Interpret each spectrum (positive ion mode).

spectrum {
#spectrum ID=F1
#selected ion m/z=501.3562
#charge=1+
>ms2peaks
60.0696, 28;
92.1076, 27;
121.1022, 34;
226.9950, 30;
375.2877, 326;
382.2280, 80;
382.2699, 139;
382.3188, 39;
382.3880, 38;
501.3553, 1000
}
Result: Unknown. RT = 423 s

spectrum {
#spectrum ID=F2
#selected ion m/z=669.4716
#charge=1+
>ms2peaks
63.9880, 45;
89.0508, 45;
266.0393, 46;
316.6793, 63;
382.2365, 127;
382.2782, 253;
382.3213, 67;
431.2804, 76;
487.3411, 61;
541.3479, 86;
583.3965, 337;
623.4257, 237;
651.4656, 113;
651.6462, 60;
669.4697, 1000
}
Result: Unassigned. RT = 426 s

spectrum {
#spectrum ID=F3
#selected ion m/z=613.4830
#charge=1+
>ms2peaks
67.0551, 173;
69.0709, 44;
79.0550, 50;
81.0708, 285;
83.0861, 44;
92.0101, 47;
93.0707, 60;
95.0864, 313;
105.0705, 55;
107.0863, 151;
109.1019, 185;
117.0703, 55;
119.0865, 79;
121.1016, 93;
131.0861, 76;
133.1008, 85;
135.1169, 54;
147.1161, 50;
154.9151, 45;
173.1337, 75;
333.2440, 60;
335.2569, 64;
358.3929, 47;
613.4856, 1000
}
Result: Main product ions: 109.1019 C8H13+, 95.0864 C7H11+, 81.0708 C6H9+, 67.0551 C5H7+. Composition C39H65O5+; not identified further. Class: Glycerolipids. Confidence 1.00. RT = 435 s

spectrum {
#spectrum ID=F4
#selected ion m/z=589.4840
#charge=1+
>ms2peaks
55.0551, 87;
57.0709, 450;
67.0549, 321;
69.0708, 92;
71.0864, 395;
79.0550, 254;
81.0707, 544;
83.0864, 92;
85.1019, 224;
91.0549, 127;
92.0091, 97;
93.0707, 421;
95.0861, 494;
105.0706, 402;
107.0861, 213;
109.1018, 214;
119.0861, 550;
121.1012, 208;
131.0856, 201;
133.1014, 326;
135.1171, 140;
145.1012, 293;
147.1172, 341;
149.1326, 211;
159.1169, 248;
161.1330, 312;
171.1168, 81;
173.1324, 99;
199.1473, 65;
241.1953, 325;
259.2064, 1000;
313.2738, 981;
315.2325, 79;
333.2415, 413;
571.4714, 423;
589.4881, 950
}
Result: Composition C37H65O5+; not identified further. Confidence 0.99. RT = 442 s

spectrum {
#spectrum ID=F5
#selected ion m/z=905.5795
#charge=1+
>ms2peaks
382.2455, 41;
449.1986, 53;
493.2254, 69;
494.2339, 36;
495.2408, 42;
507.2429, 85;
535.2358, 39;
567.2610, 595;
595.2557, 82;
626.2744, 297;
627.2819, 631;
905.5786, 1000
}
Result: Not annotated. RT = 458 s

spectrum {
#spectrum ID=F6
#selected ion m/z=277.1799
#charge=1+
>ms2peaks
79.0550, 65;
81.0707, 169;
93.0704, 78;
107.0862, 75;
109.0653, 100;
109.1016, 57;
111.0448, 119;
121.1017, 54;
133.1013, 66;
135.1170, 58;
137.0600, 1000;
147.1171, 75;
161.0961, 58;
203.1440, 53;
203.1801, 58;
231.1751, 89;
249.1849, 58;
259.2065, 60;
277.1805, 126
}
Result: Composition C17H25O3+; not identified further. Confidence 1.00. RT = 471 s

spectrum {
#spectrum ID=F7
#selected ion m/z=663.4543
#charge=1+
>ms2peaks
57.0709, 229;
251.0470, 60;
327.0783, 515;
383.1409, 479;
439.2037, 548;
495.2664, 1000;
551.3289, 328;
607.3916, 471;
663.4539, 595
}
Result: No annotation. RT = 482 s

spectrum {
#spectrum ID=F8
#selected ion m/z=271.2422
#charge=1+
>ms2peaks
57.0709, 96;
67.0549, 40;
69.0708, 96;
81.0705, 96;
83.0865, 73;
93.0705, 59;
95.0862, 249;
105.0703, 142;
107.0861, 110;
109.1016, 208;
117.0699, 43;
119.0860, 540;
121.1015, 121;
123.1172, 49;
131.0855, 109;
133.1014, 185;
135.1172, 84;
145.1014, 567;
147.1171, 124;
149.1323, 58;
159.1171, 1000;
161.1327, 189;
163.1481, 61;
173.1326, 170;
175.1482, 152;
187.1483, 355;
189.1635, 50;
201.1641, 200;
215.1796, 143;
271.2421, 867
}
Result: Composition C20H31+; not identified further. Confidence 1.00. RT = 487 s

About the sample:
Source: Globba schomburgkii
MS platform: Q Exactive
Material: leaves
Method: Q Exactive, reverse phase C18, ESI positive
Extract: ethyl acetate (100%)
Project: sdiv ecometabolomics toydataset
